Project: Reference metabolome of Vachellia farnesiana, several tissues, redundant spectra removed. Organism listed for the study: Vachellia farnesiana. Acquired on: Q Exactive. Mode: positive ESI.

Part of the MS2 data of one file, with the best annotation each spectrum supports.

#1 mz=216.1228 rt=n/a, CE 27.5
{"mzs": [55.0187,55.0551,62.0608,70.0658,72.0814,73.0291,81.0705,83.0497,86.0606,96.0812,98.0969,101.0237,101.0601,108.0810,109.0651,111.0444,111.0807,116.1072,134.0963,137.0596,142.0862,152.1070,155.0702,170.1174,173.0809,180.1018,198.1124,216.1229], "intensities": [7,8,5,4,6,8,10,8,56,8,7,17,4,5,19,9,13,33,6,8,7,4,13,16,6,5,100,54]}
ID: Ion C10H18NO4+, likely [M+H]+ of C10H17NO4; structure open. (p = 0.85).
Peak assignments: 55.0187 C3H3O+; 55.0551 C4H7+; 62.0608 C2H8NO+; 72.0814 C4H10N+; 73.0291 C3H5O2+; 81.0705 C6H9+; 83.0497 C5H7O+; 86.0606 C4H8NO+; 96.0812 C6H10N+; 98.0969 C6H12N+; 101.0237 C4H5O3+; 108.0810 C7H10N+; 109.0651 C7H9O+; 111.0444 C6H7O2+; 111.0807 C7H11O+; 116.1072 C6H14NO+; 134.0963 C9H12N+ (loss of CH6O4); 137.0596 C8H9O2+ (loss of C2H9NO2); 142.0862 C7H12NO2+ (loss of C3H6O2); 152.1070 C9H14NO+ (loss of CH2O2 + H2O); 155.0702 C8H11O3+ (loss of C2H7NO); 170.1174 C9H16NO2+ (loss of CH2O2); 173.0809 C8H13O4+ (loss of C2H5N); 180.1018 C10H14NO2+ (loss of 2 H2O); 198.1124 C10H16NO3+ (loss of H2O); 216.1229 C10H18NO4+ precursor

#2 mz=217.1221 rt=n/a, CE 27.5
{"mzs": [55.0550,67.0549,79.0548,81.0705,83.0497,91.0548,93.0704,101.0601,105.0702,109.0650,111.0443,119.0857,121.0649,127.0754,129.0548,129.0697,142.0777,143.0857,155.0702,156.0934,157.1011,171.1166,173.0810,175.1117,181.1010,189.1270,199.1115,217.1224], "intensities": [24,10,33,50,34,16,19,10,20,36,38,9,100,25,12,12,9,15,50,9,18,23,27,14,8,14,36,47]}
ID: Ion formula C14H17O2+; adduct and structure open. (p = 0.99).
Peak assignments: 55.0550 C4H7+; 67.0549 C5H7+; 79.0548 C6H7+; 81.0705 C6H9+; 83.0497 C5H7O+; 91.0548 C7H7+; 93.0704 C7H9+; 101.0601 C5H9O2+; 105.0702 C8H9+; 109.0650 C7H9O+; 111.0443 C6H7O2+; 119.0857 C9H11+ (loss of C5H6O2); 121.0649 C8H9O+ (loss of C6H8O); 127.0754 C7H11O2+ (loss of C7H6); 129.0697 C10H9+ (loss of C4H8O2); 143.0857 C11H11+ (loss of C3H6O2); 157.1011 C12H13+ (loss of C2H4O2); 171.1166 C13H15+ (loss of CH2O2); 175.1117 C12H15O+ (loss of C2H2O); 181.1010 C14H13+ (loss of 2 H2O); 189.1270 C13H17O+ (loss of CO); 199.1115 C14H15O+ (loss of H2O); 217.1224 C14H17O2+ precursor

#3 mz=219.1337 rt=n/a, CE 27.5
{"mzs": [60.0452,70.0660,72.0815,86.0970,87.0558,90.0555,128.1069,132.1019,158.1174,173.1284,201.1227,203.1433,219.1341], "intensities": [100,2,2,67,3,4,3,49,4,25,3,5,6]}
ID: C9H18N2O4, seen as [M+H]+. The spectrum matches Serylleucine, CC(C)CC(NC(=O)C(N)CO)C(=O)O (MSI level 2). Isomers are not excluded. (Organic acids and derivatives > Carboxylic acids and derivatives).
Peak assignments: 60.0452 C2H6NO+; 70.0660 C4H8N+; 72.0815 C4H10N+; 86.0970 C5H12N+; 87.0558 C3H7N2O+; 90.0555 C3H8NO2+; 128.1069 C7H14NO+ (loss of C2H5NO3); 132.1019 C6H14NO2+ (loss of C3H5NO2); 173.1284 C8H17N2O2+ (loss of CH2O2); 201.1227 C9H17N2O3+ (loss of H2O); 219.1341 C9H19N2O4+ precursor

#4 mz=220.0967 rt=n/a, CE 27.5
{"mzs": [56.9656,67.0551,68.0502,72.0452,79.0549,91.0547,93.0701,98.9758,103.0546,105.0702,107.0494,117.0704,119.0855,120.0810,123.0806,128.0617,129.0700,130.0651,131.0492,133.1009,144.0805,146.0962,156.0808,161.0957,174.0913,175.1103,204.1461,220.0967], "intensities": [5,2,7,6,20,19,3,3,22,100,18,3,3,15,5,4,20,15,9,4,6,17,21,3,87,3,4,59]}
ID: Ion formula C12H14NO3+; adduct and structure open. Class: Carboxylic acids and derivatives. (p = 0.99).
Peak assignments: 68.0502 C4H6N+; 72.0452 C3H6NO+; 79.0549 C6H7+; 91.0547 C7H7+; 103.0546 C8H7+; 105.0702 C8H9+; 107.0494 C7H7O+; 120.0810 C8H10N+; 123.0806 C8H11O+ (loss of C4H3NO2); 129.0700 C10H9+ (loss of C2H5NO3); 130.0651 C9H8N+ (loss of C3H6O3); 131.0492 C9H7O+ (loss of C3H7NO2); 133.1009 C10H13+ (loss of C2HNO3); 144.0805 C10H10N+ (loss of C2H4O3); 146.0962 C10H12N+ (loss of C2H2O3); 156.0808 C11H10N+ (loss of CH2O2 + H2O); 174.0913 C11H12NO+ (loss of CH2O2); 220.0967 C12H14NO3+ precursor

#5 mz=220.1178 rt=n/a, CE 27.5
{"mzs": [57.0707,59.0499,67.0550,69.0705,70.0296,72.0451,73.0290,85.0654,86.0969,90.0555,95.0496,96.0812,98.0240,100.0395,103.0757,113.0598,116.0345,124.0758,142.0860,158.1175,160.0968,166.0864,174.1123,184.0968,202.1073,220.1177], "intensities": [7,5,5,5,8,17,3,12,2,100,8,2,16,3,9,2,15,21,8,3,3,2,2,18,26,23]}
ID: Putatively pantothenic acid (C9H17NO5, [M+H]+): N(CCC(=O)O)C(=O)C(O)C(C)(C)CO.
Peak assignments: 57.0707 C4H9+; 59.0499 C3H7O+; 67.0550 C5H7+; 69.0705 C5H9+; 70.0296 C3H4NO+; 72.0451 C3H6NO+; 73.0290 C3H5O2+; 85.0654 C5H9O+; 86.0969 C5H12N+; 90.0555 C3H8NO2+; 95.0496 C6H7O+; 96.0812 C6H10N+; 98.0240 C4H4NO2+; 100.0395 C4H6NO2+; 103.0757 C5H11O2+ (piece *C(O)C(C)(C)CO); 113.0598 C6H9O2+; 116.0345 C4H6NO3+ (piece *C(=O)NCCC(=O)O); 124.0758 C7H10NO+ (loss of C2H8O4); 142.0860 C7H12NO2+ (loss of C2H6O3); 160.0968 C7H14NO3+ (piece *CNC(=O)C(O)C(C)(C)CO); 166.0864 C9H12NO2+ (loss of 3 H2O); 174.1123 C8H16NO3+ (loss of CH2O2); 184.0968 C9H14NO3+ (loss of 2 H2O); 202.1073 C9H16NO4+ (loss of H2O); 220.1177 C9H18NO5+ precursor

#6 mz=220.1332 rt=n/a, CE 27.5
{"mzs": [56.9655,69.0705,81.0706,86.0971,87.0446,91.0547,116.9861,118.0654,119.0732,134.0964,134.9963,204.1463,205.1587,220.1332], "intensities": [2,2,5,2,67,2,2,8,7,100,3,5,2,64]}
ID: Ion formula C13H18NO2+; adduct and structure open. (p = 0.97).
Peak assignments: 81.0706 C6H9+; 87.0446 C4H7O2+; 118.0654 C8H8N+; 134.0964 C9H12N+ (loss of C4H6O2); 220.1332 C13H18NO2+ precursor

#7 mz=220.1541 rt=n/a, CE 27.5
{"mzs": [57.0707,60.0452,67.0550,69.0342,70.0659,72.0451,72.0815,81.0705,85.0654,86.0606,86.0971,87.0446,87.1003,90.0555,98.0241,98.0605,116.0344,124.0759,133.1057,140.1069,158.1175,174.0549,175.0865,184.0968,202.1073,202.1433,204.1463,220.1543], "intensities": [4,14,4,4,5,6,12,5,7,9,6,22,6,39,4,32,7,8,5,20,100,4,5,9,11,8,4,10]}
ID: Ion C10H22NO4+, likely [M+H]+ of C10H21NO4; structure open. (p = 0.96).
Peak assignments: 60.0452 C2H6NO+; 67.0550 C5H7+; 70.0659 C4H8N+; 72.0451 C3H6NO+; 72.0815 C4H10N+; 81.0705 C6H9+; 85.0654 C5H9O+; 86.0606 C4H8NO+; 86.0971 C5H12N+; 87.0446 C4H7O2+; 90.0555 C3H8NO2+; 98.0241 C4H4NO2+; 98.0605 C5H8NO+; 116.0344 C4H6NO3+; 124.0759 C7H10NO+ (loss of C3H12O3); 140.1069 C8H14NO+ (loss of C2H8O3); 158.1175 C8H16NO2+ (loss of C2H6O2); 202.1433 C10H20NO3+ (loss of H2O); 220.1543 C10H22NO4+ precursor

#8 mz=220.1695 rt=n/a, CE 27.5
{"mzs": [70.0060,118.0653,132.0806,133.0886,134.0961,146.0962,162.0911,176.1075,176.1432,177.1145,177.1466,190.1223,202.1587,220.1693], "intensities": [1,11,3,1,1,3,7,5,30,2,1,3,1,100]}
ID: Ion C14H22NO+, likely [M+H]+ of C14H21NO; structure open. (p = 0.98).
Peak assignments: 118.0653 C8H8N+; 132.0806 C9H10N+ (loss of C5H12O); 146.0962 C10H12N+ (loss of C4H10O); 162.0911 C10H12NO+ (loss of C4H10); 176.1075 C11H14NO+ (loss of C3H8); 176.1432 C12H18N+ (loss of C2H4O); 190.1223 C12H16NO+ (loss of C2H6); 220.1693 C14H22NO+ precursor
Ranked candidates for C14H21NO [M+H]+: 4-(4-butylphenyl)morpholine, CCCCc1ccc(N2CCOCC2)cc1 (0.14); 4-[4-(2-methylpropyl)phenyl]morpholine, CC(C)Cc1ccc(N2CCOCC2)cc1 (0.05); 4-[3-(2-methylpropyl)phenyl]morpholine, CC(C)Cc1cccc(N2CCOCC2)c1 (0.04); other (0.77)

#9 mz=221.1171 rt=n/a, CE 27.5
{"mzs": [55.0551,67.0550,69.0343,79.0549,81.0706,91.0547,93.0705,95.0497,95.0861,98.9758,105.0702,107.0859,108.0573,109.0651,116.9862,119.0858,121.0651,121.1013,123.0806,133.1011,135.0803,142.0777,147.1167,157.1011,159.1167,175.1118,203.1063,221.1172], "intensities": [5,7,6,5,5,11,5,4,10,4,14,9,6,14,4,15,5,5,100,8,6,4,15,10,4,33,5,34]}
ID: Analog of 1,2-Dihydro-alpha-santonin (CC1=C2C3OC(=O)C(C)C3CCC2(C)CCC1=O); mass difference -28.0313, -C2H4. 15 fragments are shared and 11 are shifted. Likely C13H16O3, observed as [M+H]+. The formula is firmer than the structure.
Peak assignments: 67.0550 C5H7+; 69.0343 C4H5O+; 79.0549 C6H7+; 81.0706 C6H9+; 91.0547 C7H7+; 93.0705 C7H9+; 95.0497 C6H7O+; 95.0861 C7H11+; 105.0702 C8H9+; 107.0859 C8H11+; 109.0651 C7H9O+; 119.0858 C9H11+; 121.0651 C8H9O+; 121.1013 C9H13+; 123.0806 C8H11O+ (loss of C5H6O2); 133.1011 C10H13+ (loss of C3H4O3); 135.0803 C9H11O+ (loss of C4H6O2); 147.1167 C11H15+ (loss of C2H2O3); 157.1011 C12H13+ (loss of CH2O2 + H2O); 159.1167 C12H15+ (loss of CH2O3); 175.1118 C12H15O+ (loss of CH2O2); 203.1063 C13H15O2+ (loss of H2O); 221.1172 C13H17O3+ precursor

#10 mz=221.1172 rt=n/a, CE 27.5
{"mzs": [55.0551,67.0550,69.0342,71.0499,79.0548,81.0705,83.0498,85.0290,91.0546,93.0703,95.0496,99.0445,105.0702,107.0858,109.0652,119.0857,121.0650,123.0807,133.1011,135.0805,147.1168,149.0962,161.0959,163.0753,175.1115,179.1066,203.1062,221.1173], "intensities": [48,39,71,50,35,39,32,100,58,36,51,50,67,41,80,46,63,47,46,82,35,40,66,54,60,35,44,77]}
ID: Ion formula C13H17O3+; adduct and structure open. (p = 1.00).
Peak assignments: 55.0551 C4H7+; 67.0550 C5H7+; 69.0342 C4H5O+; 71.0499 C4H7O+; 79.0548 C6H7+; 81.0705 C6H9+; 83.0498 C5H7O+; 85.0290 C4H5O2+; 91.0546 C7H7+; 93.0703 C7H9+; 95.0496 C6H7O+; 99.0445 C5H7O2+; 105.0702 C8H9+; 107.0858 C8H11+; 109.0652 C7H9O+; 119.0857 C9H11+; 121.0650 C8H9O+; 123.0807 C8H11O+ (loss of C5H6O2); 133.1011 C10H13+ (loss of C3H4O3); 135.0805 C9H11O+ (loss of C4H6O2); 147.1168 C11H15+ (loss of C2H2O3); 149.0962 C10H13O+ (loss of C3H4O2); 161.0959 C11H13O+ (loss of C2H4O2); 163.0753 C10H11O2+ (loss of C3H6O); 175.1115 C12H15O+ (loss of CH2O2); 179.1066 C11H15O2+ (loss of C2H2O); 203.1062 C13H15O2+ (loss of H2O); 221.1173 C13H17O3+ precursor

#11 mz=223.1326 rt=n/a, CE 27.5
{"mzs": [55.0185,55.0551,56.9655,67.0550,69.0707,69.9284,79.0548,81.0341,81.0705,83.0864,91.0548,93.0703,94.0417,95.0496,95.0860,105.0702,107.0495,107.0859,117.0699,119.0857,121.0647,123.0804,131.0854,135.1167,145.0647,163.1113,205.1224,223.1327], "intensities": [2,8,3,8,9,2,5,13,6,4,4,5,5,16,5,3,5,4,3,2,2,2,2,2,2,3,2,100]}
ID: Ion formula C13H19O3+; adduct and structure open. (p = 0.99).
Peak assignments: 55.0185 C3H3O+; 55.0551 C4H7+; 67.0550 C5H7+; 69.0707 C5H9+; 79.0548 C6H7+; 81.0341 C5H5O+; 81.0705 C6H9+; 83.0864 C6H11+; 91.0548 C7H7+; 93.0703 C7H9+; 94.0417 C6H6O+•; 95.0496 C6H7O+; 95.0860 C7H11+; 105.0702 C8H9+; 107.0495 C7H7O+; 107.0859 C8H11+; 117.0699 C9H9+; 119.0857 C9H11+; 121.0647 C8H9O+; 123.0804 C8H11O+; 131.0854 C10H11+ (loss of C3H8O3); 135.1167 C10H15+ (loss of C3H4O3); 145.0647 C10H9O+ (loss of C3H10O2); 163.1113 C11H15O+ (loss of C2H4O2); 205.1224 C13H17O2+ (loss of H2O); 223.1327 C13H19O3+ precursor

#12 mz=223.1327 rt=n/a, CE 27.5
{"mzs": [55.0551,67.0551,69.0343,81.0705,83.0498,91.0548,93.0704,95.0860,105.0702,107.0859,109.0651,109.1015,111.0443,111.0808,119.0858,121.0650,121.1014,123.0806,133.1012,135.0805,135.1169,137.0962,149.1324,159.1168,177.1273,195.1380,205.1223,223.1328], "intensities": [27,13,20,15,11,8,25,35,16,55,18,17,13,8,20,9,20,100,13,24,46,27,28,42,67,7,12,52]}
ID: Level 3: related to the [M+H]+ ion of 1,2-Dihydro-alpha-santonin, CC1=C2C3OC(=O)C(C)C3CCC2(C)CCC1=O, with -C2H2 (-26.0157 Da). (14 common, 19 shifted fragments) So [M+H]+ of C13H18O3. Likely change: C2H2 fewer. The link is tentative.
Peak assignments: 55.0551 C4H7+; 67.0551 C5H7+; 69.0343 C4H5O+; 81.0705 C6H9+; 83.0498 C5H7O+; 91.0548 C7H7+; 93.0704 C7H9+; 95.0860 C7H11+; 105.0702 C8H9+; 107.0859 C8H11+; 109.0651 C7H9O+; 109.1015 C8H13+; 111.0808 C7H11O+; 119.0858 C9H11+; 121.0650 C8H9O+; 121.1014 C9H13+; 123.0806 C8H11O+; 133.1012 C10H13+ (loss of C3H6O3); 135.0805 C9H11O+ (loss of C4H8O2); 135.1169 C10H15+ (loss of C3H4O3); 137.0962 C9H13O+ (loss of C4H6O2); 149.1324 C11H17+ (loss of C2H2O3); 159.1168 C12H15+ (loss of CH2O2 + H2O); 177.1273 C12H17O+ (loss of CH2O2); 195.1380 C12H19O2+ (loss of CO); 205.1223 C13H17O2+ (loss of H2O); 223.1328 C13H19O3+ precursor

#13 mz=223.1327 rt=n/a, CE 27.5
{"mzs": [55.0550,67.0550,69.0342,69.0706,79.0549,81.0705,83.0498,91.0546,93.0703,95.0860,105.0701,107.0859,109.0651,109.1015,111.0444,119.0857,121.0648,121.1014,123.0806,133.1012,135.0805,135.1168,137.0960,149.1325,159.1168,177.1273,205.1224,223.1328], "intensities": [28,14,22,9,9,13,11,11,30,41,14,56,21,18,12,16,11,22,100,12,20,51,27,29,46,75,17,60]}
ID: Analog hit: 1,2-Dihydro-alpha-santonin | CC1=C2C3OC(=O)C(C)C3CCC2(C)CCC1=O | [M+H]+ | delta -26.0157 | -C2H2. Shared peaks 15, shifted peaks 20. Likely C13H18O3, observed as [M+H]+. Likely change: C2H2 fewer. The link is tentative.
Peak assignments: 55.0550 C4H7+; 67.0550 C5H7+; 69.0342 C4H5O+; 69.0706 C5H9+; 79.0549 C6H7+; 81.0705 C6H9+; 83.0498 C5H7O+; 91.0546 C7H7+; 93.0703 C7H9+; 95.0860 C7H11+; 105.0701 C8H9+; 107.0859 C8H11+; 109.0651 C7H9O+; 109.1015 C8H13+; 119.0857 C9H11+; 121.0648 C8H9O+; 121.1014 C9H13+; 123.0806 C8H11O+; 133.1012 C10H13+ (loss of C3H6O3); 135.0805 C9H11O+ (loss of C4H8O2); 135.1168 C10H15+ (loss of C3H4O3); 137.0960 C9H13O+ (loss of C4H6O2); 149.1325 C11H17+ (loss of C2H2O3); 159.1168 C12H15+ (loss of CH2O2 + H2O); 177.1273 C12H17O+ (loss of CH2O2); 205.1224 C13H17O2+ (loss of H2O); 223.1328 C13H19O3+ precursor

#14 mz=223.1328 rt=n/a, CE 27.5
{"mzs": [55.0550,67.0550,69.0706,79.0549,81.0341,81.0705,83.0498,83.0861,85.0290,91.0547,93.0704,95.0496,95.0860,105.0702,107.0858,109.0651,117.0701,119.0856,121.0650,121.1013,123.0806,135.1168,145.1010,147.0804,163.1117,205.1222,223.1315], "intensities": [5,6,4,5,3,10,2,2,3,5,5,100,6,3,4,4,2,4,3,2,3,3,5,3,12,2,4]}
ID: Ion formula C13H19O3+; adduct and structure open. (p = 0.99).
Peak assignments: 55.0550 C4H7+; 67.0550 C5H7+; 69.0706 C5H9+; 79.0549 C6H7+; 81.0705 C6H9+; 91.0547 C7H7+; 93.0704 C7H9+; 95.0496 C6H7O+; 95.0860 C7H11+; 145.1010 C11H13+ (loss of C2H6O3); 163.1117 C11H15O+ (loss of C2H4O2); 223.1315 C13H19O3+ precursor

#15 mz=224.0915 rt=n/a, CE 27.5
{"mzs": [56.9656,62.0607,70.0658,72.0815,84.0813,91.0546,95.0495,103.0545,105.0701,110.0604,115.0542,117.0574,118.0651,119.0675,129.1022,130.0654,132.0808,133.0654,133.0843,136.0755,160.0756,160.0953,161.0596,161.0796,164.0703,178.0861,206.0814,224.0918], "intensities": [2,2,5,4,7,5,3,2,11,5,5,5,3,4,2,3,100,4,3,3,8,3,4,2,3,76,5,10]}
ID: Ion C11H14NO4+, likely [M+H]+ of C11H13NO4; structure open. Class: Carboxylic acids and derivatives. (p = 0.94).
Peak assignments: 70.0658 C4H8N+; 84.0813 C5H10N+; 91.0546 C7H7+; 105.0701 C8H9+; 110.0604 C6H8NO+; 115.0542 C9H7+; 132.0808 C9H10N+ (loss of C2H4O4); 160.0756 C10H10NO+ (loss of CH2O2 + H2O); 161.0596 C10H9O2+ (loss of CH5NO2); 178.0861 C10H12NO2+ (loss of CH2O2); 206.0814 C11H12NO3+ (loss of H2O); 224.0918 C11H14NO4+ precursor
Ranked candidates for C11H13NO4 [M+H]+: 2-(carboxymethylamino)-3-phenylpropanoic acid, O=C(O)CNC(Cc1ccccc1)C(=O)O (0.49); other (0.51)

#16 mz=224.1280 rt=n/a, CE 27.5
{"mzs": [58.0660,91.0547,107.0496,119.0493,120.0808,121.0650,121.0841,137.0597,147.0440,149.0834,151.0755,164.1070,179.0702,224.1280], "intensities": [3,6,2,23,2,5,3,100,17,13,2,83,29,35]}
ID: Ion formula C12H18NO3+; adduct and structure open. Class: Carboxylic acids and derivatives. (p = 1.00).
Peak assignments: 91.0547 C7H7+; 119.0493 C8H7O+; 121.0650 C8H9O+; 137.0597 C8H9O2+ (loss of C4H9NO); 147.0440 C9H7O2+ (loss of C3H11NO); 149.0834 C9H11NO+•; 164.1070 C10H14NO+ (loss of C2H4O2); 179.0702 C10H11O3+ (loss of C2H7N); 224.1280 C12H18NO3+ precursor

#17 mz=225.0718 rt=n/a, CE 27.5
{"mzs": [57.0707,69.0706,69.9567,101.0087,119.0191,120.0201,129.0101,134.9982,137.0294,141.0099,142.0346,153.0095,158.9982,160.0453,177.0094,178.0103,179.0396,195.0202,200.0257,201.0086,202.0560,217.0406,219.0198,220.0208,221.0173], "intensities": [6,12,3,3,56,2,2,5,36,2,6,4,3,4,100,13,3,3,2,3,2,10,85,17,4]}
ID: Unknown.

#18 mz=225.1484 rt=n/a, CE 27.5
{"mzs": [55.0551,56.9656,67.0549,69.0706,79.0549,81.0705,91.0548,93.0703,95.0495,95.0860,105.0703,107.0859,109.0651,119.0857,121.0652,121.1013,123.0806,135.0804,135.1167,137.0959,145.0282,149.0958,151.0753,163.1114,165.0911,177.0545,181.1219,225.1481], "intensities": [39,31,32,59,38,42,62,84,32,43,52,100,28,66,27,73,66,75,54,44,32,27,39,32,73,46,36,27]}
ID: Ion C13H21O3+, likely [M+H]+ of C13H20O3; structure open. (p = 0.79).
Peak assignments: 55.0551 C4H7+; 67.0549 C5H7+; 69.0706 C5H9+; 79.0549 C6H7+; 81.0705 C6H9+; 91.0548 C7H7+; 93.0703 C7H9+; 95.0495 C6H7O+; 95.0860 C7H11+; 105.0703 C8H9+; 107.0859 C8H11+; 109.0651 C7H9O+; 119.0857 C9H11+; 121.0652 C8H9O+; 121.1013 C9H13+; 123.0806 C8H11O+; 135.0804 C9H11O+ (loss of C4H10O2); 135.1167 C10H15+ (loss of C3H6O3); 137.0959 C9H13O+ (loss of C4H8O2); 149.0958 C10H13O+ (loss of C3H8O2); 151.0753 C9H11O2+ (loss of C4H10O); 163.1114 C11H15O+ (loss of C2H6O2); 165.0911 C10H13O2+ (loss of C3H8O); 181.1219 C11H17O2+ (loss of C2H4O); 225.1481 C13H21O3+ precursor

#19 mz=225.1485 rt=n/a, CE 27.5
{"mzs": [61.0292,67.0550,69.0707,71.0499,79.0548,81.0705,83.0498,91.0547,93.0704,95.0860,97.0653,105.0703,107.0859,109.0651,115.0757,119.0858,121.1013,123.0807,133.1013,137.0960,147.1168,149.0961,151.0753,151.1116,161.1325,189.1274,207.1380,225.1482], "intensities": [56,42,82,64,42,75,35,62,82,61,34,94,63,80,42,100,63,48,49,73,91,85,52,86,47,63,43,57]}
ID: Ion C13H21O3+, likely [M+H]+ of C13H20O3; structure open. (p = 0.91).
Peak assignments: 61.0292 C2H5O2+; 67.0550 C5H7+; 69.0707 C5H9+; 71.0499 C4H7O+; 79.0548 C6H7+; 81.0705 C6H9+; 83.0498 C5H7O+; 91.0547 C7H7+; 93.0704 C7H9+; 95.0860 C7H11+; 97.0653 C6H9O+; 105.0703 C8H9+; 107.0859 C8H11+; 109.0651 C7H9O+; 115.0757 C6H11O2+; 119.0858 C9H11+; 121.1013 C9H13+; 123.0807 C8H11O+; 133.1013 C10H13+ (loss of C3H8O3); 137.0960 C9H13O+ (loss of C4H8O2); 147.1168 C11H15+ (loss of C2H6O3); 149.0961 C10H13O+ (loss of C3H8O2); 151.0753 C9H11O2+ (loss of C4H10O); 151.1116 C10H15O+ (loss of C3H6O2); 161.1325 C12H17+ (loss of CH2O2 + H2O); 189.1274 C13H17O+ (loss of 2 H2O); 207.1380 C13H19O2+ (loss of H2O); 225.1482 C13H21O3+ precursor

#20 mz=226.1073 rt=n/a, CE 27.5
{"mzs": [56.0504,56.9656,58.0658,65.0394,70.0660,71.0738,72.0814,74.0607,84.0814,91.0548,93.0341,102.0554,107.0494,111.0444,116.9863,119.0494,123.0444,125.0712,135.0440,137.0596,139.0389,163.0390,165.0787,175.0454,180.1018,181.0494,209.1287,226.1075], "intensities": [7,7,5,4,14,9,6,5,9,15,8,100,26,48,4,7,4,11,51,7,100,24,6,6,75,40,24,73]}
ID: Ion C11H16NO4+, likely [M+H]+ of C11H15NO4; structure open. Class: Carboxylic acids and derivatives. (p = 0.98).
Peak assignments: 56.0504 C3H6N+; 58.0658 C3H8N+; 65.0394 C5H5+; 70.0660 C4H8N+; 72.0814 C4H10N+; 74.0607 C3H8NO+; 84.0814 C5H10N+; 91.0548 C7H7+; 93.0341 C6H5O+; 102.0554 C4H8NO2+; 107.0494 C7H7O+; 111.0444 C6H7O2+; 119.0494 C8H7O+; 123.0444 C7H7O2+; 135.0440 C8H7O2+ (loss of C3H9NO2); 137.0596 C8H9O2+ (loss of C3H7NO2); 139.0389 C7H7O3+ (loss of C4H9NO); 163.0390 C9H7O3+ (loss of C2H9NO); 180.1018 C10H14NO2+ (loss of CH2O2); 181.0494 C9H9O4+ (loss of C2H7N); 226.1075 C11H16NO4+ precursor
Ranked candidates for C11H15NO4 [M+H]+: 3-(3,4-dihydroxyphenyl)-2-(dimethylamino)propanoic acid, CN(C)C(Cc1ccc(O)c(O)c1)C(=O)O (in silico) (0.21); other (0.79)
